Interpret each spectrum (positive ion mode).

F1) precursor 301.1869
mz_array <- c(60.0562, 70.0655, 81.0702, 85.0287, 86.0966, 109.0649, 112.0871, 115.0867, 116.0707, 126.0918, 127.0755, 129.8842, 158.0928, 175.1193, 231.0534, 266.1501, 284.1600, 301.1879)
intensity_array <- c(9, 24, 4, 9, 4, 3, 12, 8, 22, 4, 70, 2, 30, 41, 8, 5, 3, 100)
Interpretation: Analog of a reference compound (CCCC=CC(=O)NC(CCCNC(=N)N)C(=O)O); mass difference +30.0106, +CH2O. Ion C13H25N4O4+, neutral C13H24N4O4. Treat the relationship as a lead only. Eluted at 57 s.
Fragment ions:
70.0655 C4H8N+
86.0966 C5H12N+
109.0649 C7H9O+
112.0871 C5H10N3+
115.0867 C5H11N2O+
116.0707 C5H10NO2+
127.0755 C7H11O2+
158.0928 C6H12N3O2+
175.1193 C6H15N4O2+
284.1600 C13H22N3O4+ loss of NH3
301.1879 precursor

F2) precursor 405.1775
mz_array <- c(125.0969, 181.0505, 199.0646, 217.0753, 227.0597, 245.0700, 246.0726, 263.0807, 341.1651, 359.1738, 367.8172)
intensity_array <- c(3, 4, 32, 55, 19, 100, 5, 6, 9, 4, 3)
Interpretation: No annotation. Eluted at 49 s.

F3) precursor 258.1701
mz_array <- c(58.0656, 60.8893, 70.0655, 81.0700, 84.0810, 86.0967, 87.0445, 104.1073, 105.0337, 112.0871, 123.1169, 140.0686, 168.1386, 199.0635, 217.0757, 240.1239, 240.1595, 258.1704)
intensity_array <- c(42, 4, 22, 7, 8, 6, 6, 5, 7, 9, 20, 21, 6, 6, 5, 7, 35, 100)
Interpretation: Likely formula C13H23NO4 ([M+H]+, ion C13H24NO4+). Eluted at 55 s.
Structure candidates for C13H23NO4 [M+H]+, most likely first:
4-oxo-4-(2,2,6,6-tetramethylpiperidin-4-yl)oxybutanoic acid, CC1(C)CC(OC(=O)CCC(=O)O)CC(C)(C)N1 (48%)
CC1(C)CC(OC(=O)CCC=O)CC(C)(C)N1O (5%)
COC(=O)CC(=O)OC1CC(C)(C)NC(C)(C)C1 (5%)
CN1C(C)(C)CCC(OC(=O)CC(=O)O)C1(C)C (3%)
other (39%)
Fragment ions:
58.0656 C3H8N+
70.0655 C4H8N+
81.0700 C6H9+
84.0810 C5H10N+
86.0967 C5H12N+
87.0445 C4H7O2+
104.1073 C5H14NO+
105.0337 C7H5O+
123.1169 C9H15+
168.1386 C10H18NO+ loss of C3H6O3
240.1595 C13H22NO3+ loss of H2O
258.1704 precursor

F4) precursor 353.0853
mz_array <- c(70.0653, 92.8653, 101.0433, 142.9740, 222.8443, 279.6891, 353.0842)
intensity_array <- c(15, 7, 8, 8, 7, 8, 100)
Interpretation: No annotation. Eluted at 60 s.

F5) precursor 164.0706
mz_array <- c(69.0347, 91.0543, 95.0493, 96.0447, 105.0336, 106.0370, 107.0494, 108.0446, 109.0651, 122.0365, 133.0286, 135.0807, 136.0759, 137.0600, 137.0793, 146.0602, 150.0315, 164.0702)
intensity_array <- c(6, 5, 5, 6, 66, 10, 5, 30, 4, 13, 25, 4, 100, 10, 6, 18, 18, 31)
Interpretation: Ion formula C9H10NO2+; adduct and structure open. Eluted at 46 s.
Structure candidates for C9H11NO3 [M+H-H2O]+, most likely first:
4-(2-methylidene-5-oxopyrrol-1-yl)butanoic acid, C=C1C=CC(=O)N1CCCC(=O)O (18%)
4-(2-Formyl-1H-pyrrol-1-yl)butanoic acid, O=Cc1cccn1CCCC(=O)O (4%)
other (78%)
Fragment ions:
91.0543 C7H7+ loss of C2H3NO2
95.0493 C6H7O+ loss of C3H3NO
96.0447 C5H6NO+ loss of C4H4O
105.0336 C7H5O+ loss of C2H5NO
107.0494 C7H7O+ loss of C2H3NO
108.0446 C6H6NO+ loss of C3H4O
122.0365 C7H6O2+•
133.0286 C8H5O2+ loss of CH5N
136.0759 C8H10NO+ loss of CO
137.0600 C8H9O2+ loss of HCN
146.0602 C9H8NO+ loss of H2O
164.0702 precursor

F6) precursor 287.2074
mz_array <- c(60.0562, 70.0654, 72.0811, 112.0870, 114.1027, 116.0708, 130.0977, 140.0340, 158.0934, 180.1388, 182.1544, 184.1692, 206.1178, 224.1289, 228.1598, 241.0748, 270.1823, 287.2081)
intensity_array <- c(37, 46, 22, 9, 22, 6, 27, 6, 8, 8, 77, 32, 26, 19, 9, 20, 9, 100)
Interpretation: Likely formula C13H26N4O3 ([M+H]+, ion C13H27N4O3+). Class: Carboxylic acids and derivatives. Eluted at 69 s.
Fragment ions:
70.0654 C4H8N+
72.0811 C4H10N+
112.0870 C5H10N3+
114.1027 C5H12N3+
116.0708 C5H10NO2+
130.0977 C5H12N3O+
140.0340 C6H6NO3+
158.0934 C6H12N3O2+
180.1388 C11H18NO+
182.1544 C11H20NO+
184.1692 C11H22NO+
228.1598 C12H22NO3+ loss of CH5N3
270.1823 C13H24N3O3+ loss of NH3
287.2081 precursor

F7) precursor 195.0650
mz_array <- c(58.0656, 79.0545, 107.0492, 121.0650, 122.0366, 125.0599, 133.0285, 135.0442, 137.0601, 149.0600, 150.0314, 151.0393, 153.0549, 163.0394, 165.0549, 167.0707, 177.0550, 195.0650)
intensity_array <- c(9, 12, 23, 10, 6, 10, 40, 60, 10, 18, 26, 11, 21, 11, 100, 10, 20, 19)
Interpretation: Ion formula C10H11O4+; adduct and structure open. Eluted at 45 s.
Fragment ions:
79.0545 C6H7+
107.0492 C7H7O+ loss of C3H4O3
121.0650 C8H9O+ loss of C2H2O3
125.0599 C7H9O2+ loss of C3H2O2
133.0285 C8H5O2+ loss of C2H6O2
135.0442 C8H7O2+ loss of C2H4O2
137.0601 C8H9O2+ loss of C2H2O2
149.0600 C9H9O2+ loss of CH2O2
150.0314 C8H6O3+•
151.0393 C8H7O3+ loss of C2H4O
153.0549 C8H9O3+ loss of C2H2O
163.0394 C9H7O3+ loss of CH4O
165.0549 C9H9O3+ loss of CH2O
167.0707 C9H11O3+ loss of CO
177.0550 C10H9O3+ loss of H2O
195.0650 precursor

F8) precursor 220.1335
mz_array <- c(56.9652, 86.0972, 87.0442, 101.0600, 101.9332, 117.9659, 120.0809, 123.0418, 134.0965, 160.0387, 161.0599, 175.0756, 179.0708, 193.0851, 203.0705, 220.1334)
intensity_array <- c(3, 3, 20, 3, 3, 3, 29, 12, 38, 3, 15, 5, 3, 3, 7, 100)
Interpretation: Ion formula C13H18NO2+; adduct and structure open. Eluted at 57 s.
Fragment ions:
86.0972 C5H12N+
87.0442 C4H7O2+
101.0600 C5H9O2+
120.0809 C8H10N+
134.0965 C9H12N+ loss of C4H6O2
161.0599 C10H9O2+ loss of C3H9N
175.0756 C11H11O2+ loss of C2H7N
220.1334 precursor

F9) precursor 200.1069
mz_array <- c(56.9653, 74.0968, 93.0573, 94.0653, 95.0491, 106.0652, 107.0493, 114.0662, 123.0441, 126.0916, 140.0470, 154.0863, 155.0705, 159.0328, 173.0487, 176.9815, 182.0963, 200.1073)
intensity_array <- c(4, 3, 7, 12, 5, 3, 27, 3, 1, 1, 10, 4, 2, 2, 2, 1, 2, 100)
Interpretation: Likely formula C13H13NO ([M+H]+, ion C13H14NO+). Eluted at 54 s.
Fragment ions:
93.0573 C6H7N+•
94.0653 C6H8N+
95.0491 C6H7O+
106.0652 C7H8N+ loss of C6H6O
107.0493 C7H7O+ loss of C6H7N
182.0963 C13H12N+ loss of H2O
200.1073 precursor

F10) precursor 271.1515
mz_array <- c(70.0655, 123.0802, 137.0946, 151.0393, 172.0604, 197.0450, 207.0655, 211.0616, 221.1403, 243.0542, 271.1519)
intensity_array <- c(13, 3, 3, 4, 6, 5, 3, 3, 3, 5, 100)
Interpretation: Unknown. Eluted at 64 s.

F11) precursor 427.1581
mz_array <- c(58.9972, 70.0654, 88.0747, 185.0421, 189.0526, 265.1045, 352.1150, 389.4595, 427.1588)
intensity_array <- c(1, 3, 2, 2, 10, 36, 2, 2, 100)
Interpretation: Likely formula C18H28O10 ([M+Na]+, ion C18H28NaO10+). Class: Organooxygen compounds. Eluted at 60 s.
Fragment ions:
185.0421 C6H10NaO5+
189.0526 C9H10NaO3+
265.1045 C12H18NaO5+
427.1588 precursor

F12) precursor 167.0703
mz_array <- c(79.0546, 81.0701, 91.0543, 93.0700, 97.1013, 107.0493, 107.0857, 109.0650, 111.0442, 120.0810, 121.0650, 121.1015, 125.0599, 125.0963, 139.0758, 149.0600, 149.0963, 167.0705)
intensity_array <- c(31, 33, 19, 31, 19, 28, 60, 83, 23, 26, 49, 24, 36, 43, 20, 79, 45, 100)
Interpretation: Level 4: C9H11O3+. Eluted at 56 s.
Fragment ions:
79.0546 C6H7+ loss of C3H4O3
81.0701 C6H9+ loss of C3H2O3
91.0543 C7H7+ loss of C2H4O3
93.0700 C7H9+ loss of C2H2O3
107.0493 C7H7O+ loss of C2H4O2
109.0650 C7H9O+ loss of C2H2O2
111.0442 C6H7O2+ loss of C3H4O
121.0650 C8H9O+ loss of CH2O2
125.0599 C7H9O2+ loss of C2H2O
139.0758 C8H11O2+ loss of CO
149.0600 C9H9O2+ loss of H2O
167.0705 precursor

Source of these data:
Organism or sample type: Homo sapiens
Mass spectrometer: Q Exactive
Preparation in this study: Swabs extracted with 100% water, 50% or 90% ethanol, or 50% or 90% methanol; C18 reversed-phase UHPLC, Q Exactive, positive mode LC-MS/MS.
Swab type: S3
Extract: 50% methanol
Material: feces
Method: C18 RP-UHPLC Q Exactive positive
Title: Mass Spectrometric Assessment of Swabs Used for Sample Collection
